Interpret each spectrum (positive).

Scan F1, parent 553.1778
strong (>30%): 187.060 [C8H11O5+] 85.029 [C4H5O2+] 127.040 [C6H7O3+] 109.029 [C6H5O2+] 81.034 [C5H5O+] 97.029 [C5H5O2+]
medium (5-30%): 205.072 [C8H13O6+] 69.034 [C4H5O+] 110.072 123.045 [C7H7O2+] 553.179 [C22H33O16+ (precursor)] 140.069 84.081 173.043 70.066 71.027 79.103 52.024 54.925
-> Composition C22H33O16+; not identified further. Retention time: 1.8 min.

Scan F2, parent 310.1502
strong (>30%): 131.071 [C6H11O3+] 70.066 113.060 [C6H9O2+] 85.066 [C5H9O+] 213.124
medium (5-30%): 116.071 67.055 [C5H7+] 95.050 [C6H7O+] 98.061 107.050 [C7H7O+] 85.029 [C4H5O2+] 126.055 132.074 114.063 195.113 83.050 [C5H7O+] 126.092
weak (<5%): 189.123 84.082 214.129 71.069
-> Composition C12H24NO8+; not identified further. Retention time: 1.6 min.

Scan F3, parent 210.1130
strong (>30%): 121.065 [C8H9O+] 152.071 [C8H10NO2+]
medium (5-30%): 210.113 [C11H16NO3+ (precursor)] 137.060 [C8H9O2+] 134.061 [C8H8NO+] 122.069 193.098 164.071 [C9H10NO2+] 166.087 [C9H12NO2+] 93.071 [C7H9+] 151.076 [C9H11O2+] 140.071 [C7H10NO2+]
-> C11H16NO3+; most likely C11H15NO3 as [M+H]+. No structure assigned. Retention time: 1.7 min.

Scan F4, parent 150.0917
strong (>30%): 150.092 [C9H12NO+ (precursor)]
medium (5-30%): 91.055 [C7H7+] 119.050 [C8H7O+] 96.045 [C5H6NO+] 122.061 [C7H8NO+] 105.071 [C8H9+] 123.092
weak (<5%): 126.055 127.059 95.050 [C6H7O+] 79.055 [C6H7+] 94.066 [C6H8N+] 123.056 128.020 133.076 67.055 [C5H7+] 123.045 123.081 [C8H11O+] 133.065 [C9H9O+] 55.019 [C3H3O+] 108.045 [C6H6NO+] 109.029 109.065 [C7H9O+] 105.004 100.025 80.050 [C5H6N+] 81.034 [C5H5O+] 109.077 81.071 [C6H9+] 95.061 122.032 72.045 [C3H6NO+] 95.086 [C7H11+] 107.050 [C7H7O+] 136.052 110.060 [C6H8NO+]
-> Composition C9H12NO+; not identified further. Retention time: 1.7 min.

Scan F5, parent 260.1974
strong (>30%): 84.082 [C5H10N+]
medium (5-30%): 260.198 [C12H26N3O3+ (precursor)] 86.097 [C5H12N+] 129.103 [C6H13N2O+] 243.171 [C12H23N2O3+] 147.113 [C6H15N2O2+] 85.085
-> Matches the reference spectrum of H-Lys-Leu-OH. Formula C12H25N3O3, ion [M+H]+, structure CC(C)CC(NC(=O)C(N)CCCCN)C(=O)O. Regioisomers cannot be ruled out by MS2. Retention time: 1.5 min.

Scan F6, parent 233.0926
strong (>30%): 215.082 [C12H11N2O2+] 233.093 [C12H13N2O3+ (precursor)]
medium (5-30%): 216.086 188.129 187.087 [C11H11N2O+] 127.051 [C5H7N2O2+] 107.050 [C7H7O+] 88.076
weak (<5%): 142.123 128.071 [C6H10NO2+] 188.091 206.082 [C11H12NO3+] 81.046 [C4H5N2+]
-> C12H13N2O3+; most likely C12H12N2O3 as [M+H]+. No structure assigned. Retention time: 1.7 min.

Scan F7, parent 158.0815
strong (>30%): 84.082 [C5H10N+] 98.061 [C5H8NO+] 158.082 [C7H12NO3+ (precursor)] 70.066 [C4H8N+] 112.113 140.071 [C7H10NO2+] 112.076 [C6H10NO+] 116.071 [C5H10NO2+]
medium (5-30%): 72.045 [C3H6NO+] 98.097 71.050 [C4H7O+] 69.071 [C5H9+] 56.050 [C3H6N+] 72.082 [C4H10N+] 99.064 57.034 [C3H5O+] 114.056 [C5H8NO2+] 100.076 [C5H10NO+] 130.087 [C6H12NO2+] 141.019 85.029 [C4H5O2+] 99.045 [C5H7O2+] 84.045 [C4H6NO+] 141.055 [C7H9O3+] 81.034 [C5H5O+] 95.050 [C6H7O+] 69.034 [C4H5O+] 55.935 99.081 [C6H11O+] 67.055 [C5H7+] 113.071 86.061 [C4H8NO+] 146.962 88.076 [C4H10NO+] 96.045 [C5H6NO+] 85.085
-> Composition C7H12NO3+; not identified further. Retention time: 1.8 min.

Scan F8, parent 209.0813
strong (>30%): 177.055 [C10H9O3+] 121.065 [C8H9O+] 166.087 123.092 87.045 [C4H7O2+] 149.060 [C9H9O2+] 192.065 151.076 [C9H11O2+]
medium (5-30%): 164.071 148.076 131.050 [C9H7O+] 192.102 105.071 [C8H9+] 122.097 209.079 168.102 164.107 178.059 159.045 [C10H7O2+] 103.055 [C8H7+] 137.108 163.086 133.065 [C9H9O+] 107.050 [C7H7O+] 93.071 [C7H9+] 123.044 [C7H7O2+] 91.055 [C7H7+] 70.066 150.054 136.076 191.118 79.055 [C6H7+] 191.084 74.025 120.082 146.097
-> Composition C11H13O4+; not identified further. Retention time: 1.6 min.

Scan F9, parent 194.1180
strong (>30%): 121.065 [C8H9O+] 194.118 [C11H16NO2+ (precursor)] 108.081 [C7H10N+]
medium (5-30%): 87.045 [C4H7O2+] 98.061 [C5H8NO+] 80.050 [C5H6N+] 177.103 135.044 [C8H7O2+] 122.068 89.060 136.040 [C7H6NO2+] 166.087 [C9H12NO2+] 176.071 178.086 148.076 [C9H10NO+] 178.050 152.071 [C8H10NO2+] 106.066 [C7H8N+] 122.060 [C7H8NO+] 69.034 [C4H5O+] 93.071 [C7H9+] 135.092 134.061 [C8H8NO+] 120.081 [C8H10N+] 107.050 [C7H7O+] 110.060 [C6H8NO+] 108.045 [C6H6NO+] 149.107 94.066 [C6H8N+] 86.061 [C4H8NO+] 176.091
weak (<5%): 91.055 [C7H7+] 81.034 [C5H5O+] 149.060 [C9H9O2+] 126.055 [C6H8NO2+] 134.084
-> C11H16NO2+; most likely C11H15NO2 as [M+H]+. No structure assigned. Retention time: 1.7 min.

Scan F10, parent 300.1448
strong (>30%): 121.065 [C8H9O+] 282.134 300.145 [C14H22NO6+ (precursor)]
medium (5-30%): 283.138 122.069 150.092 [C9H12NO+] 174.113 [C8H16NO3+] 162.077 [C6H12NO4+] 137.060 [C8H9O2+]
weak (<5%): 70.066 [C4H8N+] 264.124 [C14H18NO4+] 93.071 [C7H9+]
-> Composition C14H22NO6+; not identified further. Retention time: 1.7 min.

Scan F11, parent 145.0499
strong (>30%): 85.029 [C4H5O2+] 86.061 100.113 69.034 [C4H5O+] 97.029 [C5H5O2+]
medium (5-30%): 81.034 [C5H5O+] 61.029 [C2H5O2+] 99.045 [C5H7O2+] 128.017 127.040 [C6H7O3+] 128.071 87.045 [C4H7O2+] 100.076 145.050 [C6H9O4+ (precursor)] 99.064 82.066 109.029 [C6H5O2+] 57.034 [C3H5O+] 55.019 [C3H3O+] 71.050 [C4H7O+] 86.033 111.044 98.061 83.050 [C5H7O+]
weak (<5%): 129.055 72.045 110.061
-> Composition C6H9O4+; not identified further. Retention time: 1.5 min.

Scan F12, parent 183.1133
strong (>30%): 183.113 [C9H15N2O2+ (precursor)] 126.055 [C6H8NO2+] 138.092 [C8H12NO+] 166.086 [C9H12NO2+] 123.064 123.081 [C8H11O+] 166.050
medium (5-30%): 70.066 [C4H8N+] 137.080 165.103 [C9H13N2O+] 138.055 [C7H8NO2+] 80.050 [C5H6N+] 95.050 [C6H7O+] 98.061 [C5H8NO+] 124.040 [C6H6NO2+] 81.034 [C5H5O+] 96.045 [C5H6NO+] 94.066 [C6H8N+] 167.071 122.061 [C7H8NO+] 124.076 [C7H10NO+] 142.050 140.071 [C7H10NO2+] 121.065 [C8H9O+] 71.050 [C4H7O+] 73.029 [C3H5O2+] 123.092 [C7H11N2+] 123.045 [C7H7O2+] 165.074 110.061 [C6H8NO+] 152.071 [C8H10NO2+] 69.034 [C4H5O+] 86.061 [C4H8NO+] 95.086 [C7H11+] 148.076 [C9H10NO+] 110.072
-> Tentative composition C9H15N2O2+. Retention time: 1.7 min.

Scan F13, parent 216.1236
strong (>30%): 152.107 [C9H14NO+] 216.124 [C10H18NO4+ (precursor)] 170.118 [C9H16NO2+]
medium (5-30%): 114.056 [C5H8NO2+] 153.111 84.082 [C5H10N+] 112.076 [C6H10NO+] 68.050 [C4H6N+] 124.113 [C8H14N+] 153.091 [C9H13O2+] 97.029 [C5H5O2+] 171.122 135.081 [C9H11O+] 93.071 [C7H9+] 126.092 [C7H12NO+] 73.066 [C4H9O+]
weak (<5%): 180.102 [C10H14NO2+] 81.071 [C6H9+] 74.024 [C2H4NO2+]
-> C10H18NO4+; most likely C10H17NO4 as [M+H]+. No structure assigned. Retention time: 1.7 min.

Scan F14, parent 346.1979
strong (>30%): 72.082 [C4H10N+] 107.050 [C7H7O+] 86.097 [C5H12N+] 147.077 [C5H11N2O3+] 199.145 [C10H19N2O2+]
medium (5-30%): 130.050 [C5H8NO3+] 167.071 [C9H11O3+] 171.150 [C9H19N2O+] 173.129 [C8H17N2O2+] 129.103 [C6H13N2O+] 84.082 [C5H10N+] 84.045 [C4H6NO+] 346.196 [C15H28N3O6+ (precursor)] 201.124 [C9H17N2O3+] 148.061 [C5H10NO4+] 81.034 [C5H5O+] 281.150 70.066 [C4H8N+] 329.173 [C15H25N2O6+] 162.077 [C6H12NO4+] 328.138 164.107 [C10H14NO+] 108.053 216.134
-> C15H28N3O6+; most likely C15H27N3O6 as [M+H]+. No structure assigned. Retention time: 1.7 min.
Structure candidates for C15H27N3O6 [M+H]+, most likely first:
  Val-Val-Glu, CC(C)C(N)C(=O)NC(C(=O)NC(CCC(=O)O)C(=O)O)C(C)C (0.19)
  Val-Glu-Val, CC(C)C(N)C(=O)NC(CCC(=O)O)C(=O)NC(C(=O)O)C(C)C (0.06)
  CC(C)CC(N)C(=O)NC(C)(C)C(=O)NC(CCC(=O)O)C(=O)O (0.05)
  Ile-Val-Asp, CCC(C)C(N)C(=O)NC(C(=O)NC(CC(=O)O)C(=O)O)C(C)C (0.03)
  something else (0.67)

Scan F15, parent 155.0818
strong (>30%): 112.076 [C6H10NO+] 94.066 [C6H8N+]
medium (5-30%): 113.080 155.082 [C7H11N2O2+ (precursor)] 138.056 [C7H8NO2+] 110.072
-> C7H11N2O2+; most likely C7H10N2O2 as [M+H]+. No structure assigned. Retention time: 1.5 min.

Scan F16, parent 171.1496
strong (>30%): 84.082 [C5H10N+]
medium (5-30%): 112.076 [C6H10NO+] 89.072 [C3H9N2O+] 171.150 [C9H19N2O+ (precursor)] 126.056 72.045 [C3H6NO+] 154.087 74.061 [C3H8NO+]
weak (<5%): 126.092 [C7H12NO+] 70.066 [C4H8N+] 98.061 [C5H8NO+]
-> C9H19N2O+; most likely C9H18N2O as [M+H]+. No structure assigned. Retention time: 1.5 min.

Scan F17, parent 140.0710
strong (>30%): 140.071 [C7H10NO2+ (precursor)] 109.029 [C6H5O2+] 69.071 [C5H9+] 122.061 [C7H8NO+]
medium (5-30%): 112.076 [C6H10NO+] 70.066 [C4H8N+] 81.034 [C5H5O+] 96.045 [C5H6NO+] 94.066 [C6H8N+] 95.050 [C6H7O+] 98.061 [C5H8NO+] 95.061 67.055 [C5H7+] 123.045 [C7H7O2+] 112.040 [C5H6NO2+] 95.086 123.056 68.050 [C4H6N+] 123.064 123.081 97.066 [C6H9O+] 79.055 [C6H7+] 113.060 [C6H9O2+] 123.091 96.082 [C6H10N+]
weak (<5%): 53.003 [C3HO+] 84.081 [C5H10N+] 71.050 [C4H7O+] 99.045 [C5H7O2+] 69.034 [C4H5O+] 113.080 81.071 [C6H9+] 82.066 [C5H8N+] 113.024 113.035 138.056
-> Composition C7H10NO2+; not identified further. Retention time: 1.7 min.

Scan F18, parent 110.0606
strong (>30%): 110.061 [C6H8NO+ (precursor)]
medium (5-30%): 83.050 [C5H7O+] 82.066 [C5H8N+] 55.055 [C4H7+] 68.050 [C4H6N+]
weak (<5%): 83.061 65.039 [C5H5+] 93.046 82.038 69.034 [C4H5O+] 82.053 67.055 [C5H7+] 93.070 70.066 67.043 81.034 [C5H5O+] 81.071 69.071 80.050 [C5H6N+] 94.030 [C5H4NO+] 55.019 [C3H3O+] 69.046 53.003 [C3HO+] 68.998 92.050 [C6H6N+] 53.039 [C4H5+]
-> Composition C6H8NO+; not identified further. Retention time: 1.6 min.

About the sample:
Sample origin: Cyrtopodium glutiniferum
Mass spectrometer: Q Exactive Plus
Study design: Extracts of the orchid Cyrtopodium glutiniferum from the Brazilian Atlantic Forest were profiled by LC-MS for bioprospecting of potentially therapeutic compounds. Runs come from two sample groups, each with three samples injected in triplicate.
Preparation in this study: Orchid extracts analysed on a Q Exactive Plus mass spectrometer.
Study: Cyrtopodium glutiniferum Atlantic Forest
